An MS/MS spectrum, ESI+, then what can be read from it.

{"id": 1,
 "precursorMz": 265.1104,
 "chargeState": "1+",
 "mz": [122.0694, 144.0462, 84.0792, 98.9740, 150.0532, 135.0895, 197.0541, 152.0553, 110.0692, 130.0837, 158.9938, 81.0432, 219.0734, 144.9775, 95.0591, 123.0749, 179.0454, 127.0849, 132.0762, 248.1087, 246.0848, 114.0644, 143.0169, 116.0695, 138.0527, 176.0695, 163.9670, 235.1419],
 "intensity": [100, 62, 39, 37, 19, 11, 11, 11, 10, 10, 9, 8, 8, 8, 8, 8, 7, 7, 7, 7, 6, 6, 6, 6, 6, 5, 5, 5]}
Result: Composition C12H17N4OS+; not identified further. Class: Diazines. Eluted at 0.2 min.
Peak formulas, by exact mass: 81.0432 = C4H5N2+; 84.0792 = C5H10N+; 95.0591 = C5H7N2+; 110.0692 = C5H8N3+; 114.0644 = C4H8N3O+; 122.0694 = C6H8N3+; 127.0849 = C6H11N2O+; 135.0895 = C8H11N2+; 144.0462 = C6H10NOS+; 150.0532 = C6H6N4O+•

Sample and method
Organism or sample type: Mus musculus
Acquired on: maXis
Treatment: activating DREADD virus with C21
Material: feces
Time: day 9 of C21
Genotype: TH-Cre
Accession: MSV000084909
